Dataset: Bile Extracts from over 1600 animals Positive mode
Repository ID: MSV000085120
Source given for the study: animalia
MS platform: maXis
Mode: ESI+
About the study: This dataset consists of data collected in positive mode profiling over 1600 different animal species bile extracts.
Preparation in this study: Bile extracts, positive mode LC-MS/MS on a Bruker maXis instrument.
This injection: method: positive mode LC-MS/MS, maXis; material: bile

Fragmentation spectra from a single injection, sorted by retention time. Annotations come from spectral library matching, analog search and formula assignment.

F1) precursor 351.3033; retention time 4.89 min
strong (>30%): 133.104 145.103 [C11H13+] 147.119 [C11H15+] 157.104 159.118 [C12H15+] 161.134 [C12H17+] 171.118 [C13H15+] 173.133 [C13H17+] 187.151 199.148 [C15H19+] 201.164 [C15H21+] 213.165 [C16H21+] 215.180 [C16H23+] 227.181 [C17H23+] 254.200 255.212 [C19H27+ (loss of C7H12)] 281.226 [C21H29+ (loss of C5H10)] 351.303 [C26H39+ precursor]
Annotation: The ion is C26H39+. (p = 0.94)

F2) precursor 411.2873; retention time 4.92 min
strong (>30%): 145.101 [C11H13+] 157.103 [C12H13+] 185.133 [C14H17+] 211.149 [C16H19+] 213.165 [C16H21+] 253.196 [C19H25+] 280.217 393.279 [C27H37O2+ (loss of H2O)] 394.276 411.287 [C27H39O3+ precursor]
medium (5-30%): 147.118 [C11H15+] 159.119 [C12H15+] 169.105 197.135 [C15H17+] 199.149 [C15H19+] 225.163 [C17H21+] 227.179 [C17H23+] 281.225
Annotation: Tentative composition C27H39O3+. (p = 0.88)

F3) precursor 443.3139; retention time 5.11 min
strong (>30%): 107.088 253.195 [C19H25+] 255.211 [C19H27+] 425.301
medium (5-30%): 135.082 [C9H11O+] 145.104 147.119 [C11H15+] 153.093 [C9H13O2+] 159.118 [C12H15+] 161.135 171.118 [C13H15+] 173.136 185.133 [C14H17+] 199.148 [C15H19+] 227.182 [C17H23+] 254.200 256.216 271.205 [C19H27O+]
Annotation: The ion is C28H43O4+. (p = 0.99)

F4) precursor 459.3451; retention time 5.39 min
strong (>30%): 145.104 159.118 [C12H15+] 199.153 227.181 [C17H23+] 253.196 [C19H25+] 255.207 441.334 [C29H45O3+ (loss of H2O)] 442.335 457.289
medium (5-30%): 147.118 [C11H15+] 161.133 [C12H17+] 171.117 [C13H15+] 185.132 [C14H17+] 201.168 211.149 [C16H19+] 213.164 [C16H21+] 241.194 [C18H25+] 251.181 [C19H23+]
Annotation: The ion is C29H47O4+. Class: Steroids and steroid derivatives. (p = 0.99)

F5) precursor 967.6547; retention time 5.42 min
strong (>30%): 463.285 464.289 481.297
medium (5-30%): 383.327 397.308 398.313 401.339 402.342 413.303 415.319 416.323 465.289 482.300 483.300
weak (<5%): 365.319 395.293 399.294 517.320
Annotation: Not annotated.

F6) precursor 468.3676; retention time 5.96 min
strong (>30%): 397.308 [C27H41O2+ (loss of H9NO3)]
medium (5-30%): 145.103 [C11H13+] 159.119 [C12H15+] 199.148 [C15H19+] 213.164 [C16H21+] 227.180 [C17H23+] 241.196 [C18H25+] 255.212 [C19H27+] 287.200 289.216 398.312 415.317
weak (<5%): 173.134 [C13H17+] 253.197 [C19H25+] 254.200 303.233 315.233 395.294
Annotation: [M+NH4]+ of C27H46O5. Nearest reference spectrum trihydroxycholestanoic acid, C1CC(C(C)CCCC(C)C(=O)O)C2(C)C(O)CC3C(C(O)CC4CC(O)CCC43C)C12; the fit is partial, so an isomer is as likely.

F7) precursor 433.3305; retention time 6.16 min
strong (>30%): 213.164 [C16H21+] 397.308 [C27H41O2+ (loss of 2 H2O)]
medium (5-30%): 133.104 145.102 [C11H13+] 147.119 159.120 161.136 173.134 [C13H17+] 199.148 [C15H19+] 201.163 [C15H21+] 214.167 215.176 227.179 [C17H23+] 241.193 249.185 [C16H25O2+] 255.212 [C19H27+] 395.293 398.309
Annotation: C27H46O5, seen as [M+H-H2O]+. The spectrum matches trihydroxycholestanoic acid, CC(CCCC(C)C1CCC2C3C(O)CC4CC(O)CCC4(C)C3CC(O)C12C)C(=O)O (MSI level 2).

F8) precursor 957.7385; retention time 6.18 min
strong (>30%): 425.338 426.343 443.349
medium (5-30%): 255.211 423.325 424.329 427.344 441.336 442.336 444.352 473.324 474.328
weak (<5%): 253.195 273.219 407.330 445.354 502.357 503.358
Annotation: Unassigned.
